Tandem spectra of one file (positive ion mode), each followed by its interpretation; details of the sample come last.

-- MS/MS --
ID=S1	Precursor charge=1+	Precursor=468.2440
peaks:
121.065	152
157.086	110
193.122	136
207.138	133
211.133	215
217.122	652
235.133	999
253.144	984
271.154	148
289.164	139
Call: C20H38NO11+; most likely C20H34O11 as [M+NH4]+. No structure assigned. Retention 4.3 min.
Peak assignments: m/z 271.154 C14H23O5+ loss of C6H15NO6 | m/z 253.144 C14H21O4+ | m/z 235.133 C14H19O3+ | m/z 217.122 C14H17O2+ | m/z 211.133 C12H19O3+ | m/z 207.138 C13H19O2+ | m/z 193.122 C12H17O2+ | m/z 157.086 C8H13O3+ | m/z 121.065 C8H9O+

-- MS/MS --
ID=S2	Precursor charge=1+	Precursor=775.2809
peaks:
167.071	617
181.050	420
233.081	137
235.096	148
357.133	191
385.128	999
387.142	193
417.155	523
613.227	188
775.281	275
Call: Ion formula C38H47O17+; adduct and structure open. Retention 4.5 min.
Peak assignments: m/z 775.281 C38H47O17+ precursor | m/z 613.227 C32H37O12+ loss of C6H10O5 | m/z 417.155 C22H25O8+ | m/z 385.128 C21H21O7+ | m/z 357.133 C20H21O6+ | m/z 235.096 C13H15O4+ | m/z 233.081 C13H13O4+ | m/z 181.050 C9H9O4+ | m/z 167.071 C9H11O3+

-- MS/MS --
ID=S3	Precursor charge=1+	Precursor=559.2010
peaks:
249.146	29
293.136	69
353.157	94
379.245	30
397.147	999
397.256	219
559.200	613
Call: C23H36NaO14+; most likely C23H36O14 as [M+Na]+. No structure assigned. Retention 4.6 min.
Peak assignments: m/z 559.200 C23H36NaO14+ precursor | m/z 397.147 C17H26NaO9+ loss of C6H10O5 | m/z 353.157 C16H26NaO7+ | m/z 293.136 C14H22NaO5+

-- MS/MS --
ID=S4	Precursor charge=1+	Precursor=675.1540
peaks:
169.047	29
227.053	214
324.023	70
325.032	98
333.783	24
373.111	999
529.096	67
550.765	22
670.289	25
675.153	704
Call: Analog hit: RUTIN | CC1OC(OCC2OC(Oc3c(-c4ccc(O)c(O)c4)oc4cc(O)cc(O)c4c3=O)C(O)C(O)C2O)C(O)C(O)C1O | [M+Na]+ | delta +42.0106 | +C2H2O. So [M+Na]+ of C29H32O17. The formula is firmer than the structure. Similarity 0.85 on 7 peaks. Retention 4.6 min.
Peak assignments: m/z 675.153 C29H32NaO17+ precursor | m/z 529.096 C23H22NaO13+ loss of C6H10O4 | m/z 373.111 C14H22NaO10+ | m/z 325.032 C15H10NaO7+ | m/z 227.053 C8H12NaO6+ | m/z 169.047 C6H10NaO4+

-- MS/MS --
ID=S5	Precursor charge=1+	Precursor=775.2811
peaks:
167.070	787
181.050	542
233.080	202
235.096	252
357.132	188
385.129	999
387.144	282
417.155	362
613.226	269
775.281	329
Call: Ion formula C38H47O17+; adduct and structure open. Class: Lignan glycosides. Retention 4.6 min.
Peak assignments: m/z 775.281 C38H47O17+ precursor | m/z 417.155 C22H25O8+ | m/z 387.144 C21H23O7+ | m/z 385.129 C21H21O7+ | m/z 235.096 C13H15O4+ | m/z 181.050 C9H9O4+ | m/z 167.070 C9H11O3+

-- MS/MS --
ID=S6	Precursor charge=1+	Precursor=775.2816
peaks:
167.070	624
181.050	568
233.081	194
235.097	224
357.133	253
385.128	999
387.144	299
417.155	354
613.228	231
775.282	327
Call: Ion formula C38H47O17+; adduct and structure open. Retention 4.7 min.
Peak assignments: m/z 775.282 C38H47O17+ precursor | m/z 613.228 C32H37O12+ loss of C6H10O5 | m/z 417.155 C22H25O8+ | m/z 387.144 C21H23O7+ | m/z 385.128 C21H21O7+ | m/z 357.133 C20H21O6+ | m/z 235.097 C13H15O4+ | m/z 233.081 C13H13O4+ | m/z 181.050 C9H9O4+ | m/z 167.070 C9H11O3+

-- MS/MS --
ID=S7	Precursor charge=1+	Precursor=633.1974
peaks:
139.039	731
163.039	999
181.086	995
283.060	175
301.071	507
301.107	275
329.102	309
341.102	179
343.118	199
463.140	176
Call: C34H33O12+; most likely C34H32O12 as [M+H]+. No structure assigned. Retention 4.7 min.
Peak assignments: m/z 463.140 C26H23O8+ loss of C8H10O4 | m/z 343.118 C19H19O6+ | m/z 341.102 C19H17O6+ | m/z 329.102 C18H17O6+ | m/z 301.107 C17H17O5+ | m/z 301.071 C16H13O6+ | m/z 283.060 C16H11O5+ | m/z 181.086 C10H13O3+ | m/z 163.039 C9H7O3+ | m/z 139.039 C7H7O3+

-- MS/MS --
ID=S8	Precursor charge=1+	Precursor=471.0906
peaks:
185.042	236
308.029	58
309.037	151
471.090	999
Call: [M+Na]+ of C21H20O11: Kaempferol-3-O-glucoside, O=c1c(OC2OC(CO)C(O)C(O)C2O)c(-c2ccc(O)cc2)oc2cc(O)cc(O)c12, or an isomer much like it. Retention 4.7 min.
Chance of each structure for C21H20O11 [M+Na]+: Kaempferol-3-O-glucoside, O=c1c(OC2OC(CO)C(O)C(O)C2O)c(-c2ccc(O)cc2)oc2cc(O)cc(O)c12, p=0.41 | kaempferol 3-O-glucofuranoside, O=c1c(OC2OC(C(O)CO)C(O)C2O)c(-c2ccc(O)cc2)oc2cc(O)cc(O)c12, p=0.04 | none of these, p=0.55
Peak assignments: m/z 471.090 C21H20NaO11+ precursor | m/z 309.037 C15H10NaO6+ loss of C6H10O5 | m/z 308.029 C15H9NaO6+• | m/z 185.042 C6H10NaO5+

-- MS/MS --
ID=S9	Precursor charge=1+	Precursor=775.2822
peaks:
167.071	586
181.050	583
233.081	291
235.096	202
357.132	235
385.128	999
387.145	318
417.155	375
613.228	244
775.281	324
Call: Ion formula C38H47O17+; adduct and structure open. Retention 4.7 min.
Peak assignments: m/z 775.281 C38H47O17+ precursor | m/z 613.228 C32H37O12+ loss of C6H10O5 | m/z 417.155 C22H25O8+ | m/z 387.145 C21H23O7+ | m/z 385.128 C21H21O7+ | m/z 235.096 C13H15O4+ | m/z 233.081 C13H13O4+ | m/z 181.050 C9H9O4+ | m/z 167.071 C9H11O3+

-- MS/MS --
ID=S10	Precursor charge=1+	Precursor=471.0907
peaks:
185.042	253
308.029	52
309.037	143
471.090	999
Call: [M+Na]+ of C21H20O11: Kaempferol-3-O-glucoside, O=c1c(OC2OC(CO)C(O)C(O)C2O)c(-c2ccc(O)cc2)oc2cc(O)cc(O)c12, or an isomer much like it. Retention 4.7 min.
Chance of each structure for C21H20O11 [M+Na]+: Kaempferol-3-O-glucoside, O=c1c(OC2OC(CO)C(O)C(O)C2O)c(-c2ccc(O)cc2)oc2cc(O)cc(O)c12, p=0.41 | kaempferol 3-O-glucofuranoside, O=c1c(OC2OC(C(O)CO)C(O)C2O)c(-c2ccc(O)cc2)oc2cc(O)cc(O)c12, p=0.04 | none of these, p=0.55
Peak assignments: m/z 471.090 C21H20NaO11+ precursor | m/z 309.037 C15H10NaO6+ loss of C6H10O5 | m/z 308.029 C15H9NaO6+• | m/z 185.042 C6H10NaO5+

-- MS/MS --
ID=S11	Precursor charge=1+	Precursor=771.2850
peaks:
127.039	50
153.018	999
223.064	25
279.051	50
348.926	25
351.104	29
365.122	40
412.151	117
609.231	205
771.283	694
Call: C37H48NaO16+; most likely C37H48O16 as [M+Na]+. No structure assigned. Retention 4.7 min.
Peak assignments: m/z 771.283 C37H48NaO16+ precursor | m/z 609.231 C31H38NaO11+ loss of C6H10O5 | m/z 412.151 C21H25NaO7+• | m/z 365.122 C16H22NaO8+ | m/z 279.051 C13H11O7+ | m/z 153.018 C7H5O4+ | m/z 127.039 C6H7O3+

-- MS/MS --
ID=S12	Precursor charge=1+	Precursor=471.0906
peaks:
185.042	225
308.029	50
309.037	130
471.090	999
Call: [M+Na]+ of C21H20O11: Kaempferol-3-O-glucoside, O=c1c(OC2OC(CO)C(O)C(O)C2O)c(-c2ccc(O)cc2)oc2cc(O)cc(O)c12, or an isomer much like it. Retention 4.7 min.
Chance of each structure for C21H20O11 [M+Na]+: Kaempferol-3-O-glucoside, O=c1c(OC2OC(CO)C(O)C(O)C2O)c(-c2ccc(O)cc2)oc2cc(O)cc(O)c12, p=0.41 | kaempferol 3-O-glucofuranoside, O=c1c(OC2OC(C(O)CO)C(O)C2O)c(-c2ccc(O)cc2)oc2cc(O)cc(O)c12, p=0.04 | none of these, p=0.55
Peak assignments: m/z 471.090 C21H20NaO11+ precursor | m/z 309.037 C15H10NaO6+ loss of C6H10O5 | m/z 308.029 C15H9NaO6+• | m/z 185.042 C6H10NaO5+

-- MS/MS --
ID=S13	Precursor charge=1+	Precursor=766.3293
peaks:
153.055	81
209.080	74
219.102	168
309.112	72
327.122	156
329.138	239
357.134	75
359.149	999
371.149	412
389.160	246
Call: C37H52NO16+; most likely C37H48O16 as [M+NH4]+. No structure assigned. Class: 2-arylbenzofuran flavonoids. Retention 4.7 min.
Peak assignments: m/z 389.160 C21H25O7+ | m/z 371.149 C21H23O6+ | m/z 359.149 C20H23O6+ | m/z 357.134 C20H21O6+ | m/z 329.138 C19H21O5+ | m/z 219.102 C13H15O3+ | m/z 153.055 C8H9O3+

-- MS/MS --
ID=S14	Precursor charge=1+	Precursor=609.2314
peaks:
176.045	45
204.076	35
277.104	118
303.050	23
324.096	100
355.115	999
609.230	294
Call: C31H38NaO11+; most likely C31H38O11 as [M+Na]+. No structure assigned. Retention 4.7 min.
Peak assignments: m/z 609.230 C31H38NaO11+ precursor | m/z 355.115 C18H20NaO6+ | m/z 277.104 C13H18NaO5+

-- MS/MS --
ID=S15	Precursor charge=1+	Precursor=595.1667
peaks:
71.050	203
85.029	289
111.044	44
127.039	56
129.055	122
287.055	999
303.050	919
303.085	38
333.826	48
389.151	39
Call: C27H30O15, [M+H]+: Quercetin-3,7-O-alpha-L-dirhamnopyranoside or an isomer (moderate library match). CC1OC(Oc2cc(O)c3c(=O)c(OC4OC(C)C(O)C(O)C4O)c(-c4ccc(O)c(O)c4)oc3c2)C(O)C(O)C1O. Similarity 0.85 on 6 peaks. Retention 4.7 min.
Peak assignments: m/z 303.050 C15H11O7+ | m/z 287.055 C15H11O6+ | m/z 129.055 C6H9O3+ | m/z 85.029 C4H5O2+ | m/z 71.050 C4H7O+

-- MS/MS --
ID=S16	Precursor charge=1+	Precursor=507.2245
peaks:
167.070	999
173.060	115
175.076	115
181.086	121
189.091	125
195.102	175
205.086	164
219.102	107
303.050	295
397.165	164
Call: C26H35O10+; most likely C26H34O10 as [M+H]+. No structure assigned. Retention 4.8 min.
Peak assignments: m/z 397.165 C23H25O6+ loss of C3H10O4 | m/z 303.050 C15H11O7+ | m/z 219.102 C13H15O3+ | m/z 205.086 C12H13O3+ | m/z 195.102 C11H15O3+ | m/z 189.091 C12H13O2+ | m/z 181.086 C10H13O3+ | m/z 175.076 C11H11O2+ | m/z 173.060 C11H9O2+ | m/z 167.070 C9H11O3+

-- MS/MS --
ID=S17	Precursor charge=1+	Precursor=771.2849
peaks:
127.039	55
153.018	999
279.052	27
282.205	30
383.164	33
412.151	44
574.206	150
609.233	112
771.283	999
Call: C37H48NaO16+; most likely C37H48O16 as [M+Na]+. No structure assigned. Retention 4.8 min.
Peak assignments: m/z 771.283 C37H48NaO16+ precursor | m/z 609.233 C31H38NaO11+ loss of C6H10O5 | m/z 153.018 C7H5O4+ | m/z 127.039 C6H7O3+

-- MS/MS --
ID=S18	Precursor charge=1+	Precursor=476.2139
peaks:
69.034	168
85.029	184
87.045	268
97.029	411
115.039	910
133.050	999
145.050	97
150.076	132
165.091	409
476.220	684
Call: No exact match. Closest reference: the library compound, CC(C)=CCc1cc(OC2OC(COC3OCC(O)(CO)C3O)C(O)C(O)C2O)ccc1O ([M+NH4]+ 490.2283), shifted by -14.0157 (-CH2). Ion C21H34NO11+, neutral C21H30O11. The link is tentative. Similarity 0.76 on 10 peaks. Retention 4.8 min.
Peak assignments: m/z 165.091 C10H13O2+ | m/z 150.076 C5H12NO4+ | m/z 145.050 C6H9O4+ | m/z 133.050 C5H9O4+ | m/z 115.039 C5H7O3+ | m/z 97.029 C5H5O2+ | m/z 87.045 C4H7O2+ | m/z 85.029 C4H5O2+ | m/z 69.034 C4H5O+

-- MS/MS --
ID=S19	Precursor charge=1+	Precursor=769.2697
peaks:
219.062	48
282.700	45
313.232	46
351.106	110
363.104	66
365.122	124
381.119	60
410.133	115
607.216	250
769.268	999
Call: C37H46NaO16+; most likely C37H46O16 as [M+Na]+. No structure assigned. Retention 4.9 min.
Chance of each structure for C37H46O16 [M+Na]+: COc1cc(C2OCC3C(c4cc(OC)c(OC(CO)C(O)c5ccc(OC6OC(CO)C(O)C(O)C6O)c(OC)c5)c(OC)c4)OCC23)ccc1O (in silico), p=0.14 | COc1cc(C2OC(c3cc(OC)c(OC(CO)C(O)c4ccc(OC5OC(CO)C(O)C(O)C5O)c(OC)c4)c(OC)c3)C3COCC23)ccc1O, p=0.04 | none of these, p=0.82
Peak assignments: m/z 769.268 C37H46NaO16+ precursor | m/z 607.216 C31H36NaO11+ loss of C6H10O5 | m/z 410.133 C30H18O2+• | m/z 381.119 C18H21O9+ | m/z 365.122 C16H22NaO8+ | m/z 363.104 C25H15O3+ | m/z 351.106 C15H20NaO8+

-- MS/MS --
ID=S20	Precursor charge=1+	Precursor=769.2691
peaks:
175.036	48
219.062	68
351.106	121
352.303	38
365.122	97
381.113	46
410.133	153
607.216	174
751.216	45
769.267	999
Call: C37H46NaO16+; most likely C37H46O16 as [M+Na]+. No structure assigned. Retention 5.0 min.
Chance of each structure for C37H46O16 [M+Na]+: COc1cc(C2OCC3C(c4cc(OC)c(OC(CO)C(O)c5ccc(OC6OC(CO)C(O)C(O)C6O)c(OC)c5)c(OC)c4)OCC23)ccc1O (in silico), p=0.14 | COc1cc(C2OC(c3cc(OC)c(OC(CO)C(O)c4ccc(OC5OC(CO)C(O)C(O)C5O)c(OC)c4)c(OC)c3)C3COCC23)ccc1O, p=0.04 | none of these, p=0.82
Peak assignments: m/z 769.267 C37H46NaO16+ precursor | m/z 607.216 C31H36NaO11+ loss of C6H10O5 | m/z 381.113 C25H17O4+ | m/z 365.122 C16H22NaO8+ | m/z 351.106 C15H20NaO8+ | m/z 175.036 C8H8NaO3+

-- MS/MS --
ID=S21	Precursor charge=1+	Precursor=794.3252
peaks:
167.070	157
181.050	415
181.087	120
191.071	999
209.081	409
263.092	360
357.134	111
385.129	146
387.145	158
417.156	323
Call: C38H52NO17+; most likely C38H48O17 as [M+NH4]+. No structure assigned. Retention 5.0 min.
Peak assignments: m/z 417.156 C22H25O8+ | m/z 387.145 C21H23O7+ | m/z 385.129 C21H21O7+ | m/z 357.134 C20H21O6+ | m/z 263.092 C14H15O5+ | m/z 209.081 C11H13O4+ | m/z 191.071 C11H11O3+ | m/z 181.087 C10H13O3+ | m/z 181.050 C9H9O4+ | m/z 167.070 C9H11O3+

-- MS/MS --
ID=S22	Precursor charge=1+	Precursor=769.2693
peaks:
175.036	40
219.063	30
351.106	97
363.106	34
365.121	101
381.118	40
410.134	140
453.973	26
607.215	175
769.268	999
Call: C37H46NaO16+; most likely C37H46O16 as [M+Na]+. No structure assigned. Retention 5.1 min.
Chance of each structure for C37H46O16 [M+Na]+: COc1cc(C2OCC3C(c4cc(OC)c(OC(CO)C(O)c5ccc(OC6OC(CO)C(O)C(O)C6O)c(OC)c5)c(OC)c4)OCC23)ccc1O (in silico), p=0.14 | COc1cc(C2OC(c3cc(OC)c(OC(CO)C(O)c4ccc(OC5OC(CO)C(O)C(O)C5O)c(OC)c4)c(OC)c3)C3COCC23)ccc1O, p=0.04 | none of these, p=0.82
Peak assignments: m/z 769.268 C37H46NaO16+ precursor | m/z 607.215 C31H36NaO11+ loss of C6H10O5 | m/z 410.134 C21H23NaO7+• | m/z 365.121 C16H22NaO8+ | m/z 363.106 C16H20NaO8+ | m/z 351.106 C15H20NaO8+ | m/z 219.063 C10H12NaO4+

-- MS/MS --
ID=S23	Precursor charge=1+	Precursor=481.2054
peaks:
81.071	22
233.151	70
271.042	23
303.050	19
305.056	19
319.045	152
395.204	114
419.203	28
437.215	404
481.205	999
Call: C22H34NaO10+; most likely C22H34O10 as [M+Na]+. No structure assigned. Retention 5.1 min.
Chance of each structure for C22H34O10 [M+Na]+: CC1=CC(=O)CC(C)(C)C1CCC(C)OC1OC(COC(=O)CC(=O)O)C(O)C(O)C1O, p=0.35 | none of these, p=0.65
Peak assignments: m/z 481.205 C22H34NaO10+ precursor | m/z 437.215 C21H34NaO8+ loss of CO2 | m/z 395.204 C19H32NaO7+ loss of C3H2O3 | m/z 271.042 C9H12NaO8+ | m/z 233.151 C13H22NaO2+ | m/z 81.071 C6H9+

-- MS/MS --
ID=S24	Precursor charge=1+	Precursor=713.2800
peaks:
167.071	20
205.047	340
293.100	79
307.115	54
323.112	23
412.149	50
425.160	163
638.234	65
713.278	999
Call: C35H46NaO14+; most likely C35H46O14 as [M+Na]+. No structure assigned. Retention 5.1 min.
Peak assignments: m/z 713.278 C35H46NaO14+ precursor | m/z 638.234 C32H39NaO12+• | m/z 412.149 C21H25NaO7+• | m/z 323.112 C14H20NaO7+ | m/z 307.115 C14H20NaO6+ | m/z 293.100 C13H18NaO6+ | m/z 205.047 C9H10NaO4+ | m/z 167.071 C9H11O3+

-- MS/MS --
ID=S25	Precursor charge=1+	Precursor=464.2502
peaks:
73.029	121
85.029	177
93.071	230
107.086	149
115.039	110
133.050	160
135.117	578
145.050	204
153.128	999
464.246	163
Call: C21H38NO10+; most likely C21H34O10 as [M+NH4]+. No structure assigned. Class: Prenol lipids. Retention 5.2 min.
Peak assignments: m/z 464.246 C21H38NO10+ precursor | m/z 153.128 C10H17O+ | m/z 145.050 C6H9O4+ | m/z 135.117 C10H15+ | m/z 133.050 C5H9O4+ | m/z 115.039 C5H7O3+ | m/z 107.086 C8H11+ | m/z 93.071 C7H9+ | m/z 85.029 C4H5O2+ | m/z 73.029 C3H5O2+

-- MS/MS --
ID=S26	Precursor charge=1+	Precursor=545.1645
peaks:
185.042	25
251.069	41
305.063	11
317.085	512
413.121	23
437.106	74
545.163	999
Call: C25H30NaO12+; most likely C25H30O12 as [M+Na]+. No structure assigned. Retention 5.2 min.
Peak assignments: m/z 545.163 C25H30NaO12+ precursor | m/z 437.106 C18H22NaO11+ loss of C7H8O | m/z 413.121 C20H22NaO8+ loss of C5H8O4 | m/z 317.085 C11H18NaO9+ | m/z 251.069 C14H12NaO3+ | m/z 185.042 C6H10NaO5+

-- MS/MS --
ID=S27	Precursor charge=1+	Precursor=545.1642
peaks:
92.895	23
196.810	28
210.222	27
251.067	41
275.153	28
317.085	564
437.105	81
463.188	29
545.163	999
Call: C25H30NaO12+; most likely C25H30O12 as [M+Na]+. No structure assigned. Retention 5.2 min.
Peak assignments: m/z 545.163 C25H30NaO12+ precursor | m/z 437.105 C18H22NaO11+ loss of C7H8O | m/z 317.085 C11H18NaO9+

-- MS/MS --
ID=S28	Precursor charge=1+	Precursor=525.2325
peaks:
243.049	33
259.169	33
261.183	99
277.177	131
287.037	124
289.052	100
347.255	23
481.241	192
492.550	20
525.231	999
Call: C24H38NaO11+; most likely C24H38O11 as [M+Na]+. No structure assigned. Retention 5.3 min.
Peak assignments: m/z 525.231 C24H38NaO11+ precursor | m/z 481.241 C23H38NaO9+ loss of CO2 | m/z 287.037 C9H12NaO9+ | m/z 261.183 C15H26NaO2+ | m/z 259.169 C17H23O2+

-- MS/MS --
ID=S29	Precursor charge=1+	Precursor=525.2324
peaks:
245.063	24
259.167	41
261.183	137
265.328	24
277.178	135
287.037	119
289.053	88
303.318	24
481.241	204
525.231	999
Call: C24H38NaO11+; most likely C24H38O11 as [M+Na]+. No structure assigned. Retention 5.3 min.
Peak assignments: m/z 525.231 C24H38NaO11+ precursor | m/z 481.241 C23H38NaO9+ loss of CO2 | m/z 289.053 C9H14NaO9+ | m/z 287.037 C9H12NaO9+ | m/z 277.178 C15H26NaO3+ | m/z 261.183 C15H26NaO2+ | m/z 259.167 C15H24NaO2+

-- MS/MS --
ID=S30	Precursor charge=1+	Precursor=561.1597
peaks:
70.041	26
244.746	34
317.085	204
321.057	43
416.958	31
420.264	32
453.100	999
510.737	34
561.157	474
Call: C25H30NaO13+; most likely C25H30O13 as [M+Na]+. No structure assigned. Retention 5.5 min.
Peak assignments: m/z 561.157 C25H30NaO13+ precursor | m/z 453.100 C18H22NaO12+ loss of C7H8O | m/z 317.085 C11H18NaO9+

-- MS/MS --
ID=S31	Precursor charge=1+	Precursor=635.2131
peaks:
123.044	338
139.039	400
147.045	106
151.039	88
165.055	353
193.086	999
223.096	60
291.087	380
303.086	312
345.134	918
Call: C34H35O12+; most likely C34H34O12 as [M+H]+. No structure assigned. Retention 5.5 min.
Peak assignments: m/z 345.134 C19H21O6+ | m/z 303.086 C16H15O6+ | m/z 291.087 C15H15O6+ | m/z 193.086 C11H13O3+ | m/z 165.055 C9H9O3+ | m/z 151.039 C8H7O3+ | m/z 147.045 C9H7O2+ | m/z 139.039 C7H7O3+ | m/z 123.044 C7H7O2+

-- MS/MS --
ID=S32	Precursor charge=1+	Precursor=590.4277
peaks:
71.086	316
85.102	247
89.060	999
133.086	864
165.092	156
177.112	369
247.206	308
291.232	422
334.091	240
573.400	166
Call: Ion formula C31H60NO9+; adduct and structure open. Retention 6.8 min.
Peak assignments: m/z 573.400 C31H57O9+ loss of NH3 | m/z 291.232 C19H31O2+ | m/z 247.206 C17H27O+ | m/z 165.092 C10H13O2+ | m/z 85.102 C6H13+ | m/z 71.086 C5H11+

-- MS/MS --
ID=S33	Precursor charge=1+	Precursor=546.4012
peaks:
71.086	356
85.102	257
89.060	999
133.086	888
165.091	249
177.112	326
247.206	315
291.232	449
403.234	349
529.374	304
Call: Ion formula C29H56NO8+; adduct and structure open. Retention 7.1 min.
Peak assignments: m/z 529.374 C29H53O8+ loss of NH3 | m/z 403.234 C20H35O8+ loss of C9H21N | m/z 291.232 C19H31O2+ | m/z 247.206 C17H27O+ | m/z 165.091 C10H13O2+ | m/z 85.102 C6H13+ | m/z 71.086 C5H11+

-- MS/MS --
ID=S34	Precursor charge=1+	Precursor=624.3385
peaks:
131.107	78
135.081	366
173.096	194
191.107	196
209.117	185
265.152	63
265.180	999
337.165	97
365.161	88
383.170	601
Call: C32H50NO11+; most likely C32H46O11 as [M+NH4]+. No structure assigned. Retention 7.1 min.
Peak assignments: m/z 383.170 C19H27O8+ | m/z 365.161 C19H25O7+ | m/z 337.165 C18H25O6+ | m/z 265.180 C16H25O3+ | m/z 209.117 C12H17O3+ | m/z 191.107 C12H15O2+ | m/z 173.096 C12H13O+ | m/z 135.081 C9H11O+ | m/z 131.107 C7H15O2+

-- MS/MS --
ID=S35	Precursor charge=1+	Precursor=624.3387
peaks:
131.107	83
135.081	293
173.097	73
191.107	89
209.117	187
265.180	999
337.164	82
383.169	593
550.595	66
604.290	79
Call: C32H50NO11+; most likely C32H46O11 as [M+NH4]+. No structure assigned. Class: Benzene and substituted derivatives. Retention 7.1 min.
Peak assignments: m/z 265.180 C16H25O3+ | m/z 209.117 C12H17O3+ | m/z 191.107 C12H15O2+ | m/z 173.097 C12H13O+ | m/z 135.081 C9H11O+ | m/z 131.107 C7H15O2+

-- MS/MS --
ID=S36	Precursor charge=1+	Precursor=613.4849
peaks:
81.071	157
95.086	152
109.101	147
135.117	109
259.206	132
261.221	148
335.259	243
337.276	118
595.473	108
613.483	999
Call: C39H65O5+; most likely C39H64O5 as [M+H]+. No structure assigned. Class: Glycerolipids. Retention 7.3 min.
Peak assignments: m/z 613.483 C39H65O5+ precursor | m/z 595.473 C39H63O4+ loss of H2O | m/z 337.276 C21H37O3+ | m/z 335.259 C21H35O3+ | m/z 261.221 C18H29O+ | m/z 259.206 C18H27O+ | m/z 135.117 C10H15+ | m/z 109.101 C8H13+ | m/z 95.086 C7H11+ | m/z 81.071 C6H9+

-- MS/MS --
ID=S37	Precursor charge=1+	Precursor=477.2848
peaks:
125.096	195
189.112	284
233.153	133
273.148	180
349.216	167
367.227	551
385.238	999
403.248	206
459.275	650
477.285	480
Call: Ion formula C27H41O7+; adduct and structure open. Retention 7.6 min.
Peak assignments: m/z 477.285 C27H41O7+ precursor | m/z 459.275 C27H39O6+ loss of H2O | m/z 403.248 C24H35O5+ loss of C3H6O2 | m/z 385.238 C24H33O4+ loss of C3H8O3 | m/z 367.227 C24H31O3+ loss of C3H10O4 | m/z 349.216 C24H29O2+ loss of C3H12O5 | m/z 273.148 C17H21O3+ | m/z 233.153 C15H21O2+ | m/z 189.112 C9H17O4+ | m/z 125.096 C8H13O+

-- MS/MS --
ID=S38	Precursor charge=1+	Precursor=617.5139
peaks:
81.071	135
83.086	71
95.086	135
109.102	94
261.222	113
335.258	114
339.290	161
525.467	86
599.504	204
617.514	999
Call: Best ion formula, uncertain: C39H69O5+. Retention 7.7 min.
Peak assignments: m/z 617.514 C39H69O5+ precursor | m/z 599.504 C39H67O4+ loss of H2O | m/z 525.467 C36H61O2+ loss of C3H8O3 | m/z 339.290 C21H39O3+ | m/z 335.258 C21H35O3+ | m/z 261.222 C18H29O+ | m/z 109.102 C8H13+ | m/z 95.086 C7H11+ | m/z 83.086 C6H11+ | m/z 81.071 C6H9+

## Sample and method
Organism or sample type: Hamamelis vernalis
Instrument: Orbitrap Fusion
Study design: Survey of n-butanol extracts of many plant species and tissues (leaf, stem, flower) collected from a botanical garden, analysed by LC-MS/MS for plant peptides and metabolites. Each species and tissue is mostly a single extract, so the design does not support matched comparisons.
Material: leaf
Setting: botanical garden, adult live plants
Data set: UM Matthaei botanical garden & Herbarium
Tags: Plant peptides
MassIVE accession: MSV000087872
